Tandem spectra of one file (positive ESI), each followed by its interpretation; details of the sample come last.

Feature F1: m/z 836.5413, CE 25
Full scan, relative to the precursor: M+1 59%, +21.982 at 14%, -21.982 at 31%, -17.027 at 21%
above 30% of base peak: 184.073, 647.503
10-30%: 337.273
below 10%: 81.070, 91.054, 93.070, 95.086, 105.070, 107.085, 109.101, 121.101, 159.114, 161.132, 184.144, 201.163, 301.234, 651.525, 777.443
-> Ion formula C46H79NO10P+; adduct and structure open. Class: Glycerophospholipids. Retention 407 s.
Peaks: 337.273 = C21H37O3+ | 184.073 = C5H15NO4P+ | 161.132 = C12H17+ | 121.101 = C9H13+ | 109.101 = C8H13+ | 105.070 = C8H9+ | 95.086 = C7H11+ | 93.070 = C7H9+ | 91.054 = C7H7+ | 81.070 = C6H9+

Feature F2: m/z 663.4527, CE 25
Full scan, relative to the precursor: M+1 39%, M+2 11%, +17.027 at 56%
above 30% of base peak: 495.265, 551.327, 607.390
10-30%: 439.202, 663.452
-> [M+H]+ of Tris(2,4-di-tert-butylphenyl)phosphate (C42H63O4P); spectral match. c1(OP(=O)(Oc2ccc(C(C)(C)C)cc2C(C)(C)C)Oc2ccc(C(C)(C)C)cc2C(C)(C)C)ccc(C(C)(C)C)cc1C(C)(C)C. Retention 401 s.
Peaks: 663.452 = precursor | 607.390 = C38H56O4P+ (loss of C4H8) | 551.327 = C34H48O4P+ (loss of C8H16) | 495.265 = C30H40O4P+ (loss of C12H24) | 439.202 = C26H32O4P+

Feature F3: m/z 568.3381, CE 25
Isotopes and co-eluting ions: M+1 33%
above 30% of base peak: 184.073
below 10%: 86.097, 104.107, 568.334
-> Lipid: LPC 22:6 (C30H50NO7P, [M+H]+). Double-bond position and branching are not determined. Retention 402 s.
Peaks: 568.334 = precursor | 184.073 = C5H15NO4P+ | 104.107 = C5H14NO+ | 86.097 = C5H12N+

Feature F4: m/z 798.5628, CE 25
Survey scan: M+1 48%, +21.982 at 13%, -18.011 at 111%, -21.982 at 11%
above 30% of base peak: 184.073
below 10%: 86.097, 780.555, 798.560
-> [M+H]+ of PC 36:4;O, C44H80NO9P. Retention 409 s.
Peaks: 798.560 = precursor | 780.555 = C44H79NO8P+ (loss of H2O) | 184.073 = C5H15NO4P+ | 86.097 = C5H12N+

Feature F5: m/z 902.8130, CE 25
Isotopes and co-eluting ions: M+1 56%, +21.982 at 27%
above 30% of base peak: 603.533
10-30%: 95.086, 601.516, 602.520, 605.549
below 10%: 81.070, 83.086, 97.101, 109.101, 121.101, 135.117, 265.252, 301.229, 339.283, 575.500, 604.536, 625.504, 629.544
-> triacylglycerol; TG 54:3; C57H104O6; [M+NH4]+. Retention 405 s.
Peaks: 605.549 = C39H73O4+ | 603.533 = C39H71O4+ | 265.252 = C18H33O+ | 135.117 = C10H15+ | 121.101 = C9H13+ | 109.101 = C8H13+ | 97.101 = C7H13+ | 95.086 = C7H11+ | 83.086 = C6H11+ | 81.070 = C6H9+

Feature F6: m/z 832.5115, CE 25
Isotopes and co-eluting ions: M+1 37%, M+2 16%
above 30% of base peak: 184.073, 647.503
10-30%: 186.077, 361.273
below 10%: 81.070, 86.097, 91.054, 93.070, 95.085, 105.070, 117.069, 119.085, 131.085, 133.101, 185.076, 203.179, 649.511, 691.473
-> Fragments are those of a phosphatidylserine. Mass fits PS 40:8, C46H74NO10P, as [M+H]+. Retention 412 s.
Peaks: 691.473 = C40H68O7P+ (loss of C6H7NO3) | 133.101 = C10H13+ | 131.085 = C10H11+ | 119.085 = C9H11+ | 117.069 = C9H9+ | 105.070 = C8H9+ | 95.085 = C7H11+ | 93.070 = C7H9+ | 91.054 = C7H7+ | 81.070 = C6H9+

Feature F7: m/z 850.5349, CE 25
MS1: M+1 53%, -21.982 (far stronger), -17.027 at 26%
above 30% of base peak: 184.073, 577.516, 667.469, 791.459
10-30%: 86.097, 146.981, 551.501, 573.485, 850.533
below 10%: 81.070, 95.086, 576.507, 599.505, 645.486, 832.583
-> Ion formula C48H78NNaO8P+; adduct and structure open. Retention 408 s.
Peaks: 850.533 = precursor | 599.505 = C39H67O4+ | 577.516 = C35H70NaO4+ | 573.485 = C35H66NaO4+ | 551.501 = C33H68NaO4+ | 146.981 = C2H5NaO4P+ | 86.097 = C5H12N+

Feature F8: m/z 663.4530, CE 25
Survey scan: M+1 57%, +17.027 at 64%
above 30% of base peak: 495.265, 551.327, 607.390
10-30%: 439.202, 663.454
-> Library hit: Tris(2,4-di-tert-butylphenyl)phosphate; C42H63O4P; [M+H]+; c1(C(C)(C)C)cc(C(C)(C)C)ccc1OP(=O)(Oc1ccc(C(C)(C)C)cc1C(C)(C)C)Oc1ccc(C(C)(C)C)cc1C(C)(C)C. Retention 415 s.
Peaks: 663.454 = precursor | 607.390 = C38H56O4P+ (loss of C4H8) | 551.327 = C34H48O4P+ (loss of C8H16) | 495.265 = C30H40O4P+ (loss of C12H24) | 439.202 = C26H32O4P+

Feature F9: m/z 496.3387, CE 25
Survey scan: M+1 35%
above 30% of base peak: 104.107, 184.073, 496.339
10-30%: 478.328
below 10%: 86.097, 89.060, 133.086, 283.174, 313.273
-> Fragments are those of a lysophosphatidylcholine. Mass fits LPC 16:0, C24H50NO7P, as [M+H]+. Retention 404 s.
Peaks: 496.339 = precursor | 478.328 = C24H49NO6P+ (loss of H2O) | 184.073 = C5H15NO4P+ | 104.107 = C5H14NO+ | 86.097 = C5H12N+

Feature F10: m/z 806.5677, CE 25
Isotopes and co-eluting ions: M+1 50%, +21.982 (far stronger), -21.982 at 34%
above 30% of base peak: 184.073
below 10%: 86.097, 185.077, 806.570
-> Level 3: PC 38:6 | C46H80NO8P | [M+H]+. Retention 410 s.
Peaks: 806.570 = precursor | 184.073 = C5H15NO4P+ | 86.097 = C5H12N+

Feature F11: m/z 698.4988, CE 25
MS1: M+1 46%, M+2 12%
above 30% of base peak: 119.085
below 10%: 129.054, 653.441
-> Unassigned. Retention 413 s.

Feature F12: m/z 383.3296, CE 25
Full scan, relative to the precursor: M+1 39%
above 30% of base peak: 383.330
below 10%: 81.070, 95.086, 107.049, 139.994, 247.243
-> Ion formula C27H43O+; adduct and structure open. Retention 410 s.
Peaks: 383.330 = precursor | 247.243 = C18H31+ (loss of C9H12O) | 107.049 = C7H7O+ | 95.086 = C7H11+ | 81.070 = C6H9+
Candidates, with the chance of each: 3,5-cholestadien-7-one, CC(C)CCCC(C)C1CCC2C3C(=O)C=C4C=CCCC4(C)C3CCC12C as [M+H]+ 0.40 | CC(C)CCCC(C)C1CCC2C3C(C=O)=C4C=CCCC4(C)C3CCC12C as [M+H]+ 0.15 | CC(C)CCCC(C)C1CCC2C3C(O)C4OC45CC(O)CCC5(C)C3CCC12C as [M+H-2H2O]+ 0.04 | 7-Oxocholesterol, CC(C)CCCC(C)C1CCC2C3C(=O)C=C4CC(O)CCC4(C)C3CCC12C as [M+H-H2O]+ 0.04 | something else 0.37

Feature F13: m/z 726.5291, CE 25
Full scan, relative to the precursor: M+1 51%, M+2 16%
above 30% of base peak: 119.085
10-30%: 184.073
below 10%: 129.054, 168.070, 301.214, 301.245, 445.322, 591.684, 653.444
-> Unassigned. Retention 404 s.

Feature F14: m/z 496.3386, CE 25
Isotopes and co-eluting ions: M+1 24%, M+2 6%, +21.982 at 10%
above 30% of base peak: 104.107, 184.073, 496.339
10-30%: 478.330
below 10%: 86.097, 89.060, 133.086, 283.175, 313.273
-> [M+H]+ of LPC 16:0, C24H50NO7P (rule-based lipid annotation). Retention 411 s.
Peaks: 496.339 = precursor | 478.330 = C24H49NO6P+ (loss of H2O) | 184.073 = C5H15NO4P+ | 104.107 = C5H14NO+ | 86.097 = C5H12N+

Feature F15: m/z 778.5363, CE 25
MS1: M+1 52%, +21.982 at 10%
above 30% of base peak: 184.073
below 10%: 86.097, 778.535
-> C44H77NO8P+; most likely C44H76NO8P as [M+H]+. No structure assigned. Retention 412 s.
Peaks: 778.535 = precursor | 184.073 = C5H15NO4P+ | 86.097 = C5H12N+

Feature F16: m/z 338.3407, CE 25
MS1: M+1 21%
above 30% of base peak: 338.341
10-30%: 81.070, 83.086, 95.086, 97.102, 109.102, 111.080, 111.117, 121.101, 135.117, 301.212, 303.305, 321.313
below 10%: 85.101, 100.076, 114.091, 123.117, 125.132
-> [M+H]+ of FA 22:1 amide, C22H43NO. Retention 403 s.
Peaks: 338.341 = precursor | 303.305 = C22H39+ (loss of H2O + NH3) | 135.117 = C10H15+ | 125.132 = C9H17+ | 123.117 = C9H15+ | 121.101 = C9H13+ | 114.091 = C6H12NO+ | 111.117 = C8H15+ | 111.080 = C7H11O+ | 109.102 = C8H13+ | 100.076 = C5H10NO+ | 97.102 = C7H13+ | 95.086 = C7H11+ | 85.101 = C6H13+ | 83.086 = C6H11+ | 81.070 = C6H9+

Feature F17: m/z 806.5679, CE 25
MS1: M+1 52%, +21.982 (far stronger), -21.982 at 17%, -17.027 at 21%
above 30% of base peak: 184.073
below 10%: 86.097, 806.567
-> Fragments are those of a phosphatidylcholine. Mass fits PC 38:6, C46H80NO8P, as [M+H]+. Retention 402 s.
Peaks: 806.567 = precursor | 184.073 = C5H15NO4P+ | 86.097 = C5H12N+

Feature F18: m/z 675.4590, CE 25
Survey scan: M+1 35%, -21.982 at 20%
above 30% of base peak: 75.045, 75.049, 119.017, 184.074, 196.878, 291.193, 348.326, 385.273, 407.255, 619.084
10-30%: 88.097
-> No confident match or formula. Retention 415 s.

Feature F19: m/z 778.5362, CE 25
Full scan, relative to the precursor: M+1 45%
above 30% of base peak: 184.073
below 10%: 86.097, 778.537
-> C44H77NO8P+; most likely C44H76NO8P as [M+H]+. No structure assigned. Retention 405 s.
Peaks: 778.537 = precursor | 184.073 = C5H15NO4P+ | 86.097 = C5H12N+

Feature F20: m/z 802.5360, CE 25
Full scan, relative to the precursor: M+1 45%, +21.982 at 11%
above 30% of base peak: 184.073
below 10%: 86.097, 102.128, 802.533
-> Ion formula C46H77NO8P+; adduct and structure open. Retention 402 s.
Peaks: 802.533 = precursor | 184.073 = C5H15NO4P+ | 102.128 = C6H16N+ | 86.097 = C5H12N+

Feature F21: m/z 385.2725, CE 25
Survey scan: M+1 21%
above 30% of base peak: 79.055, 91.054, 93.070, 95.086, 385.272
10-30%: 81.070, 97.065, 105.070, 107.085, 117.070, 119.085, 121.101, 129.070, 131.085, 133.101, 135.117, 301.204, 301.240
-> Ion formula C25H37O3+; adduct and structure open. Retention 412 s.
Peaks: 385.272 = precursor | 135.117 = C10H15+ | 133.101 = C10H13+ | 131.085 = C10H11+ | 129.070 = C10H9+ | 121.101 = C9H13+ | 119.085 = C9H11+ | 117.070 = C9H9+ | 107.085 = C8H11+ | 105.070 = C8H9+ | 97.065 = C6H9O+ | 95.086 = C7H11+ | 93.070 = C7H9+ | 91.054 = C7H7+ | 81.070 = C6H9+ | 79.055 = C6H7+

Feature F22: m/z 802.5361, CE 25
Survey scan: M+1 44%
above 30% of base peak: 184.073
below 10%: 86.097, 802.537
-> [M+H]+ of PC 38:8, C46H76NO8P (rule-based lipid annotation). Retention 409 s.
Peaks: 802.537 = precursor | 184.073 = C5H15NO4P+ | 86.097 = C5H12N+

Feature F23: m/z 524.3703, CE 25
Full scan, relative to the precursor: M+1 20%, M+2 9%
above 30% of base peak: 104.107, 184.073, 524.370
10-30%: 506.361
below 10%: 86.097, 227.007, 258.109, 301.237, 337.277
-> lysophosphatidylcholine; LPC 18:0; C26H54NO7P; [M+H]+. Retention 410 s.
Peaks: 524.370 = precursor | 506.361 = C26H53NO6P+ (loss of H2O) | 301.237 = C17H33O4+ | 184.073 = C5H15NO4P+ | 104.107 = C5H14NO+ | 86.097 = C5H12N+

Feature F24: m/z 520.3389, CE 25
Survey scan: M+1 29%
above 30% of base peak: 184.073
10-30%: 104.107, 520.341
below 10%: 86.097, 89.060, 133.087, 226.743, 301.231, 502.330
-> lysophosphatidylcholine; LPC 18:2; C26H50NO7P; [M+H]+. Double-bond position and branching are not determined. Retention 410 s.
Peaks: 520.341 = precursor | 502.330 = C26H49NO6P+ (loss of H2O) | 184.073 = C5H15NO4P+ | 104.107 = C5H14NO+

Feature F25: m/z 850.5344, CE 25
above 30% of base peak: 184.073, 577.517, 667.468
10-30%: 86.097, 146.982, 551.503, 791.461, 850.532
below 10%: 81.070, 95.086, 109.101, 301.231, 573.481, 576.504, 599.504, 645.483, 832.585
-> Ion formula C48H78NNaO8P+; adduct and structure open. Retention 415 s.
Peaks: 850.532 = precursor | 791.461 = C45H69NaO8P+ (loss of C3H9N) | 577.517 = C35H70NaO4+ | 146.982 = C2H5NaO4P+ | 95.086 = C7H11+ | 86.097 = C5H12N+

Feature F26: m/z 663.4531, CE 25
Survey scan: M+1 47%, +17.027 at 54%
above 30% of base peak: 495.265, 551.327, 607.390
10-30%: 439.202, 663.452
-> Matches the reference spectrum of Tris(2,4-di-tert-butylphenyl)phosphate. Formula C42H63O4P, ion [M+H]+, structure CC(C)(C)c1ccc(OP(=O)(Oc2ccc(C(C)(C)C)cc2C(C)(C)C)Oc2ccc(C(C)(C)C)cc2C(C)(C)C)c(C(C)(C)C)c1. Retention 408 s.
Peaks: 663.452 = precursor | 607.390 = C38H56O4P+ (loss of C4H8) | 551.327 = C34H48O4P+ (loss of C8H16) | 495.265 = C30H40O4P+ (loss of C12H24) | 439.202 = C26H32O4P+

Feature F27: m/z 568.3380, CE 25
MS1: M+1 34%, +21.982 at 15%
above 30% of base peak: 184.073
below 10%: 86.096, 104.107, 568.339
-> Fragments are those of a lysophosphatidylcholine. Mass fits LPC 22:6, C30H50NO7P, as [M+H]+. Retention 410 s.
Peaks: 568.339 = precursor | 184.073 = C5H15NO4P+ | 104.107 = C5H14NO+

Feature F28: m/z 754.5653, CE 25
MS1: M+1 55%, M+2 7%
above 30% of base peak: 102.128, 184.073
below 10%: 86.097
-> Unassigned. Retention 414 s.

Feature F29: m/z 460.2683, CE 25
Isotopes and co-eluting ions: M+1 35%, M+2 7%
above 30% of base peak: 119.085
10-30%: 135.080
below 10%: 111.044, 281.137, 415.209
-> Unassigned. Retention 415 s.

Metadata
Species: Mus musculus
Mass spectrometer: Thermo Q Exactive Plus Orbitrap
Study design: Hepatic lipidomics in mice tests how overexpressed LBP (LBP knock-in) changes liver lipid composition on normal or 16-week high-fat diet. A second set compares wild-type mice after 24 h fasting with and without 3 h N-acetylcysteine treatment.
Treatment: 24 h fasting then N-acetylcysteine
Method: positive mode, reversed phase C18
Material: liver
Time: 3 h NAC
Genotype: wild type
Study: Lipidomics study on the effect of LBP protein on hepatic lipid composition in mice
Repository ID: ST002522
